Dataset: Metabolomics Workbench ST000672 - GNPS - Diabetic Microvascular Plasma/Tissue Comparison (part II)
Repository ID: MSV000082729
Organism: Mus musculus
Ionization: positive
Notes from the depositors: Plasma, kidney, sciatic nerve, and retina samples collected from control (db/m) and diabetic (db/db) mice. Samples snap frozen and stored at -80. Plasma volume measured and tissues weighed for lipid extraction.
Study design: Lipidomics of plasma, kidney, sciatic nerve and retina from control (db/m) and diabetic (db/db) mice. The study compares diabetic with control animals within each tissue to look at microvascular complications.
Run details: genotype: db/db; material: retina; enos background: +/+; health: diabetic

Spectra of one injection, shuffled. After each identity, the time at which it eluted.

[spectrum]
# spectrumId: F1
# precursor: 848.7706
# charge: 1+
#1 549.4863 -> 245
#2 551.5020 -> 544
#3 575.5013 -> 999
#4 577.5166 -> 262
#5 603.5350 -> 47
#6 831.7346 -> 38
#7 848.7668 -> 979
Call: triacylglycerol; TG 50:2; C53H98O6; [M+NH4]+. Sum composition; the individual chains are not resolved. Elutes at 10.4 min.
Peak assignments: m/z 549.4863 C35H65O4+ | m/z 551.5020 C35H67O4+ | m/z 575.5013 C37H67O4+ | m/z 577.5166 C37H69O4+ | m/z 603.5350 C39H71O4+ | m/z 848.7668 C53H102NO6+ (precursor)

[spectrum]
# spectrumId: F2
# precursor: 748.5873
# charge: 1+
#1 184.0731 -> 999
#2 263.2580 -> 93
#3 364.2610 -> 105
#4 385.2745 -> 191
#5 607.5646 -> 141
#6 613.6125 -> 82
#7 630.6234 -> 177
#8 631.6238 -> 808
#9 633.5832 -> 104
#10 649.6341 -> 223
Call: The ion is best explained as C41H83NO8P+. Elutes at 8.5 min.
Peak assignments: m/z 184.0731 C5H15NO4P+ | m/z 364.2610 C18H39NO4P+ | m/z 385.2745 C25H37O3+ | m/z 607.5646 C39H75O4+ | m/z 613.6125 C39H81O4+

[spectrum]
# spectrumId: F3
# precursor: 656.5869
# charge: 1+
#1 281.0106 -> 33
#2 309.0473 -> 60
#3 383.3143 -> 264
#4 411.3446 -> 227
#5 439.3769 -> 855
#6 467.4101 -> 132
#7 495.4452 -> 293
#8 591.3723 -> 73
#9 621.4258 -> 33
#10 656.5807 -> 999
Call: Ion formula probably C39H78NO6+. Elutes at 8.7 min.
Peak assignments: m/z 383.3143 C23H43O4+ | m/z 411.3446 C25H47O4+ | m/z 439.3769 C27H51O4+ | m/z 467.4101 C29H55O4+ | m/z 656.5807 C39H78NO6+ (precursor)

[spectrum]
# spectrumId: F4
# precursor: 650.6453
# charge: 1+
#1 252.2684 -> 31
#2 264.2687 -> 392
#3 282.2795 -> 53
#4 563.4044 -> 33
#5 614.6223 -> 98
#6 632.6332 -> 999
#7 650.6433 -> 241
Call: ceramide; Cer 18:1;O2/24:0; C42H83NO3; [M+H]+. Elutes at 8.9 min.
Peak assignments: m/z 264.2687 C18H34N+ | m/z 282.2795 C18H36NO+ | m/z 614.6223 C42H80NO+ | m/z 632.6332 C42H82NO2+ | m/z 650.6433 C42H84NO3+ (precursor)

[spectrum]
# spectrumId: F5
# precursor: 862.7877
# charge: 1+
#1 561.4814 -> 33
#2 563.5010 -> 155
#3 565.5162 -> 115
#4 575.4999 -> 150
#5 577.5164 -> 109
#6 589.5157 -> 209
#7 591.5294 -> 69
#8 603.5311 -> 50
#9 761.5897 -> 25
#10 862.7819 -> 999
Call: Level 3: TG 51:2 | C54H100O6 | [M+NH4]+. Only the total of carbons and double bonds is known. Elutes at 10.5 min.
Peak assignments: m/z 563.5010 C36H67O4+ | m/z 565.5162 C36H69O4+ | m/z 577.5164 C37H69O4+ | m/z 589.5157 C38H69O4+ | m/z 862.7819 C54H104NO6+ (precursor)

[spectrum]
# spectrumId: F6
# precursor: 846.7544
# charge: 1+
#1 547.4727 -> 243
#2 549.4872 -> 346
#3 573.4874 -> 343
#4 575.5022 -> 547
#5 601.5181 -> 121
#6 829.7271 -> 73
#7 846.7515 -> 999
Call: [M+NH4]+ of TG 50:3, C53H96O6 (rule-based lipid annotation). Elutes at 10.1 min.
Peak assignments: m/z 547.4727 C35H63O4+ | m/z 549.4872 C35H65O4+ | m/z 573.4874 C37H65O4+ | m/z 575.5022 C37H67O4+ | m/z 601.5181 C39H69O4+ | m/z 829.7271 C53H97O6+ | m/z 846.7515 C53H100NO6+ (precursor)

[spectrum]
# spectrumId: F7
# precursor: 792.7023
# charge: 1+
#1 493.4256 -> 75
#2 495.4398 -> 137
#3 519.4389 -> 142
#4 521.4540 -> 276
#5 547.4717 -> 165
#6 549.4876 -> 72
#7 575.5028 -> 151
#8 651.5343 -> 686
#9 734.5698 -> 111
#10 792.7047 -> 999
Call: [M+NH4]+ of TG 46:2, C49H90O6 (rule-based lipid annotation). Elutes at 9.8 min.
Peak assignments: m/z 493.4256 C31H57O4+ | m/z 495.4398 C31H59O4+ | m/z 519.4389 C33H59O4+ | m/z 521.4540 C33H61O4+ | m/z 547.4717 C35H63O4+ | m/z 549.4876 C35H65O4+ | m/z 575.5028 C37H67O4+ | m/z 792.7047 C49H94NO6+ (precursor)

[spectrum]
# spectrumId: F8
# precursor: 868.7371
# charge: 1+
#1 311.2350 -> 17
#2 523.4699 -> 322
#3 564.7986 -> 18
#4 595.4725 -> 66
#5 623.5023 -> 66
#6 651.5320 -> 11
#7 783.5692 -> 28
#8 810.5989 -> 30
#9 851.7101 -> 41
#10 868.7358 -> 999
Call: [M+NH4]+ of TG 52:6, C55H94O6 (rule-based lipid annotation). Elutes at 10.0 min.
Peak assignments: m/z 523.4699 C33H63O4+ | m/z 595.4725 C39H63O4+ | m/z 623.5023 C41H67O4+ | m/z 851.7101 C55H95O6+ | m/z 868.7358 C55H98NO6+ (precursor)

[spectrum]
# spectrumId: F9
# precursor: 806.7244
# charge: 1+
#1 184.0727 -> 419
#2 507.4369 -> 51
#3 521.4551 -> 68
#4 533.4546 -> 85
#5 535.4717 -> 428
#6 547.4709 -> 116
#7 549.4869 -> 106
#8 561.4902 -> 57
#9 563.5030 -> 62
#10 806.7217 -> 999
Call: [M+NH4]+ of TG 47:2, C50H92O6 (rule-based lipid annotation). Sum composition; the individual chains are not resolved. Elutes at 10.0 min.
Peak assignments: m/z 521.4551 C33H61O4+ | m/z 533.4546 C34H61O4+ | m/z 535.4717 C34H63O4+ | m/z 547.4709 C35H63O4+ | m/z 549.4869 C35H65O4+ | m/z 561.4902 C36H65O4+ | m/z 563.5030 C36H67O4+ | m/z 806.7217 C50H96NO6+ (precursor)

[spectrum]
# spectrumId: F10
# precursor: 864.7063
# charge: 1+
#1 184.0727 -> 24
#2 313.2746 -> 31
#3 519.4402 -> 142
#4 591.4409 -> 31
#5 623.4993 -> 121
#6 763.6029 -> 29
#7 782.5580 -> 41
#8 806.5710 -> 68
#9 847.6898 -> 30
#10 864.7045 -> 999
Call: Composition C53H95NNaO6+; not identified further. This ion alone may not settle the call. Elutes at 9.6 min.
Peak assignments: m/z 184.0727 C10H11NNaO+ | m/z 313.2746 C19H37O3+ | m/z 591.4409 C37H60NaO4+ | m/z 623.4993 C39H68NaO4+ | m/z 864.7045 C53H95NNaO6+ (precursor)

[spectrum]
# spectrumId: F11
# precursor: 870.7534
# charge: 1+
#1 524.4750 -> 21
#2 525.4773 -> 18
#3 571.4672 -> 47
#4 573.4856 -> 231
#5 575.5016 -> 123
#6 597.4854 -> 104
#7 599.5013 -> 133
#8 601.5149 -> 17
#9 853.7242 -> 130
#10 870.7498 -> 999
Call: Level 3: TG 52:5 | C55H96O6 | [M+NH4]+. Only the total of carbons and double bonds is known. Elutes at 10.0 min.
Peak assignments: m/z 573.4856 C37H65O4+ | m/z 575.5016 C37H67O4+ | m/z 597.4854 C39H65O4+ | m/z 599.5013 C39H67O4+ | m/z 853.7242 C55H97O6+ | m/z 870.7498 C55H100NO6+ (precursor)

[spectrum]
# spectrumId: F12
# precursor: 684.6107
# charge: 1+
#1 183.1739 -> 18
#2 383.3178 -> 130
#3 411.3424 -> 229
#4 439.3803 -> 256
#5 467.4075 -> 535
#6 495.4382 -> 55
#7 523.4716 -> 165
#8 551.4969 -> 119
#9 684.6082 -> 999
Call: Level 3: TG 38:0 | C41H78O6 | [M+NH4]+. Elutes at 9.1 min.
Peak assignments: m/z 383.3178 C23H43O4+ | m/z 439.3803 C27H51O4+ | m/z 467.4075 C29H55O4+ | m/z 495.4382 C31H59O4+ | m/z 523.4716 C33H63O4+ | m/z 684.6082 C41H82NO6+ (precursor)

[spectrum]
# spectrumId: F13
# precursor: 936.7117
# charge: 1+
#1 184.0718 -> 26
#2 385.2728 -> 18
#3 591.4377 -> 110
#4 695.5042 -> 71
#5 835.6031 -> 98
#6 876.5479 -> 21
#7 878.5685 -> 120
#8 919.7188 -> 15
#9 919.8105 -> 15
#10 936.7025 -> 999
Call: triacylglycerol; TG 58:14; C61H90O6; [M+NH4]+. Elutes at 9.3 min.
Peak assignments: m/z 385.2728 C25H37O3+ | m/z 591.4377 C39H59O4+ | m/z 695.5042 C47H67O4+ | m/z 936.7025 C61H94NO6+ (precursor)

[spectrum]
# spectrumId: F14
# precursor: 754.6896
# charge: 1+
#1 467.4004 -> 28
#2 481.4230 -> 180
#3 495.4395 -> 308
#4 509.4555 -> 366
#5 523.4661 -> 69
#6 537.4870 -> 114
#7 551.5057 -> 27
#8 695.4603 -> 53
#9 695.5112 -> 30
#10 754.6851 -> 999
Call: triacylglycerol; TG 43:0; C46H88O6; [M+NH4]+. Elutes at 9.9 min.
Peak assignments: m/z 481.4230 C30H57O4+ | m/z 495.4395 C31H59O4+ | m/z 509.4555 C32H61O4+ | m/z 537.4870 C34H65O4+ | m/z 551.5057 C35H67O4+ | m/z 754.6851 C46H92NO6+ (precursor)

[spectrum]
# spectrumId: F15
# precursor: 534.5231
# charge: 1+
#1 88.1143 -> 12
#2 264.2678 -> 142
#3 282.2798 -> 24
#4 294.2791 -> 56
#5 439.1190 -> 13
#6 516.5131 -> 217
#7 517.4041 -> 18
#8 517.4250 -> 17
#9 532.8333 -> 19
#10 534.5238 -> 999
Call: Cer 18:1;O2/17:0, C35H69NO3, [M+H-H2O]+; ceramide by its class-specific fragments. Double-bond positions are not determined. Elutes at 8.5 min.
Peak assignments: m/z 264.2678 C18H34N+ | m/z 282.2798 C18H36NO+ | m/z 294.2791 C19H36NO+ | m/z 516.5131 C35H66NO+ | m/z 534.5238 C35H68NO2+ (precursor)

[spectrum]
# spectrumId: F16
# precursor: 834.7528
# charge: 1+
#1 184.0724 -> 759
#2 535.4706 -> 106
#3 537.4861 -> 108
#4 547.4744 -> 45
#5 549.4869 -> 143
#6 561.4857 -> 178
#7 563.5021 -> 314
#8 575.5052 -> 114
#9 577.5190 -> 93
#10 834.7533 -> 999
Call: Lipid: TG 49:2 (C52H96O6, [M+NH4]+). Only the total of carbons and double bonds is known. Elutes at 10.3 min.
Peak assignments: m/z 535.4706 C34H63O4+ | m/z 537.4861 C34H65O4+ | m/z 547.4744 C35H63O4+ | m/z 549.4869 C35H65O4+ | m/z 561.4857 C36H65O4+ | m/z 563.5021 C36H67O4+ | m/z 575.5052 C37H67O4+ | m/z 577.5190 C37H69O4+ | m/z 834.7533 C52H100NO6+ (precursor)

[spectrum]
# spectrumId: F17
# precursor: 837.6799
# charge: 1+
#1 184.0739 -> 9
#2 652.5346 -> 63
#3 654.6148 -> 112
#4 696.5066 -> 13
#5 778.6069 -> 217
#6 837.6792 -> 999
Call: Ion C47H95N2NaO6P+, likely [M+Na]+ of C47H95N2O6P; structure open. Elutes at 8.5 min.
Peak assignments: m/z 778.6069 C44H86NNaO6P+ | m/z 837.6792 C47H95N2NaO6P+ (precursor)

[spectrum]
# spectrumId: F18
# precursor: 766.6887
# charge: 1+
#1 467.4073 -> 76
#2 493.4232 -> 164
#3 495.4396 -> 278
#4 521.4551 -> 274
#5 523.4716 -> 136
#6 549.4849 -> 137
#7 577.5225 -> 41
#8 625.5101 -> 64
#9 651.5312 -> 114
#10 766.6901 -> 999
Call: triacylglycerol; TG 44:1; C47H88O6; [M+NH4]+. Elutes at 9.8 min.
Peak assignments: m/z 467.4073 C29H55O4+ | m/z 493.4232 C31H57O4+ | m/z 495.4396 C31H59O4+ | m/z 521.4551 C33H61O4+ | m/z 523.4716 C33H63O4+ | m/z 549.4849 C35H65O4+ | m/z 577.5225 C37H69O4+ | m/z 766.6901 C47H92NO6+ (precursor)

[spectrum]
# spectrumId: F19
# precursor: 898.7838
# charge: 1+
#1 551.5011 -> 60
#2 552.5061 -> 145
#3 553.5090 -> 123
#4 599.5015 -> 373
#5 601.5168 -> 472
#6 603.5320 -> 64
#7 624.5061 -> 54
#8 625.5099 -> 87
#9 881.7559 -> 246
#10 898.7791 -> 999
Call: Formula only (level 4): ion C57H104NO6+; adduct uncertain. Elutes at 10.2 min.
Peak assignments: m/z 551.5011 C35H67O4+ | m/z 599.5015 C39H67O4+ | m/z 601.5168 C39H69O4+ | m/z 603.5320 C39H71O4+ | m/z 625.5099 C40H67NO4+• | m/z 881.7559 C57H101O6+ | m/z 898.7791 C57H104NO6+ (precursor)

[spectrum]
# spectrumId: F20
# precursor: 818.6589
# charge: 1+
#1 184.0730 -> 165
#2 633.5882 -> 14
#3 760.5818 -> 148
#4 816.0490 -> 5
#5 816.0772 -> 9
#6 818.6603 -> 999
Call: PC 38:0, C46H92NO8P, [M+H]+; phosphatidylcholine by its class-specific fragments. Only the total of carbons and double bonds is known. Elutes at 8.7 min.
Peak assignments: m/z 184.0730 C5H15NO4P+ | m/z 760.5818 C42H83NO8P+ | m/z 818.6603 C46H93NO8P+ (precursor)

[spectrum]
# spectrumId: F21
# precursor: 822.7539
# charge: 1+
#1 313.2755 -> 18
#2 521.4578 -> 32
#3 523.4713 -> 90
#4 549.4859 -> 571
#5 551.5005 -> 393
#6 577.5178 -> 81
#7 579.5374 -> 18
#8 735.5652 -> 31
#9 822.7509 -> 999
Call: Level 3: TG 48:1 | C51H96O6 | [M+NH4]+. Elutes at 10.4 min.
Peak assignments: m/z 521.4578 C33H61O4+ | m/z 523.4713 C33H63O4+ | m/z 549.4859 C35H65O4+ | m/z 551.5005 C35H67O4+ | m/z 577.5178 C37H69O4+ | m/z 822.7509 C51H100NO6+ (precursor)

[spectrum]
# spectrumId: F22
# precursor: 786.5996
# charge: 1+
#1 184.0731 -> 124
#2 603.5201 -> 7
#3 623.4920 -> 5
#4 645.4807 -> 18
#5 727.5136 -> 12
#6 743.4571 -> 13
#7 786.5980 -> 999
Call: phosphatidylcholine; PC 36:2; C44H84NO8P; [M+H]+. Elutes at 9.6 min.
Peak assignments: m/z 184.0731 C5H15NO4P+ | m/z 786.5980 C44H85NO8P+ (precursor)

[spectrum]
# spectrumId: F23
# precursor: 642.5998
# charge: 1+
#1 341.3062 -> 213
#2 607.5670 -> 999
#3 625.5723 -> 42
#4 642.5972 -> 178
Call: Fragments are those of a diacylglycerol. Mass fits DG 18:0_18:0, C39H76O5, as [M+NH4]+. Elutes at 8.9 min.
Peak assignments: m/z 341.3062 C21H41O3+ | m/z 607.5670 C39H75O4+ | m/z 642.5972 C39H80NO5+ (precursor)

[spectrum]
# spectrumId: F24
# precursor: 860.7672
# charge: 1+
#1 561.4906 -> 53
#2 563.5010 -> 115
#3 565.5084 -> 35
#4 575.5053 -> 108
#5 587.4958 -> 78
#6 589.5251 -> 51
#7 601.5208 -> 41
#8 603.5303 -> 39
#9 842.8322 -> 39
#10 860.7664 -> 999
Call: Composition C54H102NO6+; not identified further. Elutes at 10.3 min.
Peak assignments: m/z 561.4906 C36H65O4+ | m/z 563.5010 C36H67O4+ | m/z 575.5053 C37H67O4+ | m/z 601.5208 C39H69O4+ | m/z 860.7664 C54H102NO6+ (precursor)

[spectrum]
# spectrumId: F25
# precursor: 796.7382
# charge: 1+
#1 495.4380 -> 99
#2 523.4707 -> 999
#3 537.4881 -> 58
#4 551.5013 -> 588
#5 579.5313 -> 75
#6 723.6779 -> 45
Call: [M+NH4]+ of TG 46:0, C49H94O6 (rule-based lipid annotation). Sum composition; the individual chains are not resolved. Elutes at 10.3 min.
Peak assignments: m/z 495.4380 C31H59O4+ | m/z 523.4707 C33H63O4+ | m/z 537.4881 C34H65O4+ | m/z 551.5013 C35H67O4+ | m/z 579.5313 C37H71O4+

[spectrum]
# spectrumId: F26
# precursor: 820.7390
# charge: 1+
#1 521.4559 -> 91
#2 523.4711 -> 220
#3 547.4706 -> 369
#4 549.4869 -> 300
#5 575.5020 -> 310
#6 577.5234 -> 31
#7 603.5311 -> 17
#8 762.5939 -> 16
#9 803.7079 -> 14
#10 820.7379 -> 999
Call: Level 3: TG 48:2 | C51H94O6 | [M+NH4]+. Elutes at 10.1 min.
Peak assignments: m/z 521.4559 C33H61O4+ | m/z 523.4711 C33H63O4+ | m/z 547.4706 C35H63O4+ | m/z 549.4869 C35H65O4+ | m/z 575.5020 C37H67O4+ | m/z 820.7379 C51H98NO6+ (precursor)

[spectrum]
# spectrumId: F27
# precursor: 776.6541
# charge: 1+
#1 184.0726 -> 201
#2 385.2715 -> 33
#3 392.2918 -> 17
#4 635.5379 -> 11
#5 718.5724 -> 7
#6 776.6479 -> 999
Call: ether phosphatidylcholine; PC O-36:0; C44H90NO7P; [M+H]+. Elutes at 8.6 min.
Peak assignments: m/z 184.0726 C5H15NO4P+ | m/z 392.2918 C20H43NO4P+ | m/z 635.5379 C36H76O6P+ | m/z 776.6479 C44H91NO7P+ (precursor)
